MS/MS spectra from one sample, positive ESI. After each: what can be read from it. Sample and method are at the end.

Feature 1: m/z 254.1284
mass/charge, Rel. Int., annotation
57.0706, 27, C4H9+
69.0703, 8, C5H9+
81.0701, 10, C6H9+
83.0858, 7, C6H11+
94.0655, 23, C6H8N+
95.0857, 10, C7H11+
98.9845, 50, 
118.0652, 50, C8H8N+
119.0606, 30, C7H7N2+
135.1165, 6, 
136.0757, 17, C8H10NO+
141.0544, 40, 
162.0658, 7, C8H8N3O+ (C7H8 lost)
179.1060, 13, C9H13N3O+•
195.0916, 50, C13H11N2+ (C2H5NO lost)
197.1169, 67, 
198.1206, 10, 
212.1178, 100, C13H14N3+ (C2H2O lost)
213.1210, 17, 
219.1738, 15, 
225.9459, 7, 
254.1275, 9, C15H16N3O+ (precursor)
Likely formula C15H15N3O ([M+H]+, ion C15H16N3O+). Likely class: Benzene and substituted derivatives. Estimated probability 0.91. Elutes at 1977 s.
Structure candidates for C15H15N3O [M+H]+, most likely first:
  N-(N,N'-diphenylcarbamimidoyl)acetamide, CC(=O)NC(=Nc1ccccc1)Nc1ccccc1, p=12%
  CC(=O)N(C(N)=Nc1ccccc1)c1ccccc1 (in silico), p=4%
  other, p=84%

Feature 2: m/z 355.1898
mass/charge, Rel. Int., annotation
57.0706, 11, C4H9+
67.0547, 12, C5H7+
69.0704, 7, C5H9+
81.0703, 23, C6H9+
83.0860, 9, C6H11+
95.0858, 23, C7H11+
107.0856, 11, C8H11+
109.1013, 14, C8H13+
121.1012, 9, C9H13+
123.1168, 9, C9H15+
137.0706, 8, 
157.0645, 38, C11H9O+
159.0804, 7, C11H11O+
219.1740, 100, C15H23O+
220.1776, 20, 
234.1845, 8, 
249.9174, 8, 
253.1581, 51, C18H21O+
254.1609, 10, 
263.2359, 8, 
267.9283, 8, 
308.8998, 8, 
Likely formula C22H26O4 ([M+H]+, ion C22H27O4+). Likely class: Steroids and steroid derivatives. Estimated probability 0.95. Elutes at 1977 s.
Structure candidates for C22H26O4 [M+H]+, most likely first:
  CC(=O)Oc1ccc2c(c1)C=CC1C2CCC2(C)C(OC(C)=O)CCC12 (in silico), p=13%
  other, p=87%

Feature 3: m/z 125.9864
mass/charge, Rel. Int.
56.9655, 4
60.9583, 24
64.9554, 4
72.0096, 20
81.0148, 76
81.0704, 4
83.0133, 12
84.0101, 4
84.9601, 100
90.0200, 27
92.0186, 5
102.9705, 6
Unassigned. Elutes at 1978 s.

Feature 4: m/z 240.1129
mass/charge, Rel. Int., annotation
57.0706, 13, C4H9+
81.0704, 12, C6H9+
89.0601, 21, 
94.0654, 73, C6H8N+
95.0859, 11, 
104.0498, 15, C7H6N+
119.0605, 88, C7H7N2+
122.0601, 39, C7H8NO+
131.0016, 13, 
137.0705, 15, C7H9N2O+
147.0550, 17, C8H7N2O+ (C6H7N lost)
149.0118, 16, 
174.9002, 10, 
176.9592, 11, 
192.9110, 18, 
195.0915, 100, C13H11N2+ (CH3NO lost)
196.0955, 14, 
200.2007, 19, 
200.2371, 34, 
212.1170, 9, 
223.0861, 31, C14H11N2O+ (NH3 lost)
240.1127, 60, C14H14N3O+ (precursor)
Likely formula C14H13N3O ([M+H]+, ion C14H14N3O+). Estimated probability 0.95. Elutes at 1984 s.

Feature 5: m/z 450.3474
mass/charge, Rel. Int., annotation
57.0706, 4, C4H9+
89.0600, 5, 
94.0654, 6, C6H8N+
119.0604, 11, C7H7N2+
195.0914, 21, C13H11N2+
212.1179, 100, C13H14N3+
213.1214, 14, 
256.2629, 7, C16H34NO+
450.3471, 10, C29H44N3O+ (precursor)
Likely formula C29H43N3O ([M+H]+, ion C29H44N3O+). Estimated probability 0.93. Elutes at 1985 s.
Structure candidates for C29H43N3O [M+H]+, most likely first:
  CCCCCCCCCCCCCCCC(=O)NC(=Nc1ccccc1)Nc1ccccc1 (in silico), p=22%
  other, p=78%

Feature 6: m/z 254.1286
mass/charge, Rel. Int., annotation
57.0706, 28, C4H9+
69.0704, 8, C5H9+
81.0704, 10, C6H9+
83.0858, 6, C6H11+
94.0655, 25, C6H8N+
95.0858, 12, C7H11+
98.9845, 46, 
109.1011, 10, 
118.0652, 47, C8H8N+
119.0607, 27, C7H7N2+
135.1169, 7, 
136.0758, 14, C8H10NO+
141.0543, 38, 
162.0657, 9, C8H8N3O+ (C7H8 lost)
179.1065, 11, C9H13N3O+•
195.0916, 49, C13H11N2+ (C2H5NO lost)
197.1170, 54, 
198.1200, 9, 
212.1178, 100, C13H14N3+ (C2H2O lost)
213.1211, 16, 
219.1736, 7, 
254.1280, 14, C15H16N3O+ (precursor)
Likely formula C15H15N3O ([M+H]+, ion C15H16N3O+). Likely class: Benzene and substituted derivatives. Estimated probability 0.92. Elutes at 1988 s.
Structure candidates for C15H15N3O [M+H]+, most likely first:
  N-(N,N'-diphenylcarbamimidoyl)acetamide, CC(=O)NC(=Nc1ccccc1)Nc1ccccc1, p=12%
  CC(=O)N(C(N)=Nc1ccccc1)c1ccccc1 (in silico), p=4%
  other, p=84%

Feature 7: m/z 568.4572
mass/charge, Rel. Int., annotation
62.0607, 5, C2H8NO+
81.0704, 12, C6H9+
84.0812, 5, C5H10N+
89.0602, 8, 
95.0860, 5, C7H11+
102.0916, 17, C5H12NO+
123.1168, 45, C9H15+
133.0858, 5, 
219.1740, 5, C15H23O+
311.2940, 27, C20H39O2+
312.2972, 6, 
368.3516, 100, C23H46NO2+
369.3552, 27, 
394.3675, 5, C25H48NO2+
Likely formula C33H61NO6 ([M+H]+, ion C33H62NO6+). Likely class: Fatty Acyls. Estimated probability 0.94. Elutes at 1989 s.
Structure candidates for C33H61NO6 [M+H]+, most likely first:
  CCCCCCCCCCCCCCCCCC(=O)OCCN1C(C)(C)CC(OC(=O)CCC(=O)O)CC1(C)C (in silico), p=22%
  other, p=78%

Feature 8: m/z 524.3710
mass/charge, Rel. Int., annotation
60.0814, 4, C3H10N+
86.0968, 12, C5H12N+
104.1072, 77, C5H14NO+
105.1105, 4, 
184.0730, 100, C5H15NO4P+
185.0765, 5, 
Fragments are those of a lysophosphatidylcholine. Mass fits LPC 18:0, C26H54NO7P, as [M+H]+. Elutes at 1989 s.

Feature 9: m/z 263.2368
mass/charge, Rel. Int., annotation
67.0549, 9, C5H7+
81.0704, 13, C6H9+
84.9601, 6, 
95.0858, 13, C7H11+
109.1013, 7, C8H13+
121.1011, 5, C9H13+
123.1168, 5, C9H15+
146.0708, 5, 
219.1740, 100, C15H23O+ (C3H8 lost)
220.1771, 7, 
225.0427, 5, 
Ion formula C18H31O+; adduct and structure open. Estimated probability 1.00. Elutes at 1992 s.

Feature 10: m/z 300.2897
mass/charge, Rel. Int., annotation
57.0706, 19, C4H9+
62.0607, 100, C2H8NO+
69.0704, 7, C5H9+
71.0860, 10, C5H11+
81.0702, 9, C6H9+
83.0858, 7, C6H11+
85.1014, 6, C6H13+
88.0218, 12, 
89.0598, 7, 
95.0855, 11, C7H11+
99.0805, 14, C6H11O+
109.1012, 6, C8H13+
133.0858, 5, 
170.1902, 5, C11H24N+
235.8935, 12, 
245.0441, 6, 
256.2632, 6, C16H34NO+ (C2H4O lost)
273.0383, 10, 
282.2779, 9, 
283.2599, 5, 
298.3447, 8, 
300.2898, 16, C18H38NO2+ (precursor)
Fragments are those of a N-acylethanolamine. Mass fits NAE 16:0, C18H37NO2, as [M+H]+. Elutes at 1993 s.

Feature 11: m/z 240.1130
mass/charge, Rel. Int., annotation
57.0706, 11, C4H9+
81.0706, 8, C6H9+
89.0603, 20, 
94.0655, 75, C6H8N+
95.0857, 9, 
104.0500, 10, C7H6N+
119.0605, 90, C7H7N2+
122.0601, 41, C7H8NO+
131.0013, 9, 
137.0707, 16, C7H9N2O+
147.0550, 19, C8H7N2O+ (C6H7N lost)
149.0117, 11, 
174.9003, 9, 
176.9590, 8, 
192.9113, 18, 
195.0916, 100, C13H11N2+ (CH3NO lost)
196.0952, 17, 
200.2007, 19, 
200.2370, 29, 
210.9213, 8, 
223.0863, 34, C14H11N2O+ (NH3 lost)
240.1129, 58, C14H14N3O+ (precursor)
Likely formula C14H13N3O ([M+H]+, ion C14H14N3O+). Estimated probability 0.95. Elutes at 1995 s.

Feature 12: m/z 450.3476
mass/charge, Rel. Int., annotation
94.0654, 4, C6H8N+
119.0605, 9, C7H7N2+
195.0915, 20, C13H11N2+
212.1179, 100, C13H14N3+
213.1212, 14, 
256.2628, 6, C16H34NO+
450.3478, 8, C29H44N3O+ (precursor)
Likely formula C29H43N3O ([M+H]+, ion C29H44N3O+). Estimated probability 0.93. Elutes at 1996 s.
Structure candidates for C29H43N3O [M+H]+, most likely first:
  CCCCCCCCCCCCCCCC(=O)NC(=Nc1ccccc1)Nc1ccccc1 (in silico), p=22%
  other, p=78%

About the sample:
Organism: Nelumbo nucifera
Mass spectrometer: Q Exactive
Study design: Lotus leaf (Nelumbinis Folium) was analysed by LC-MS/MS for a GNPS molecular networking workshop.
Sample: material: leaf; method: Q Exactive
Dataset: Workshop molecular network
Keywords: Lotus leaf (Nelumbinis Folium), GNPS
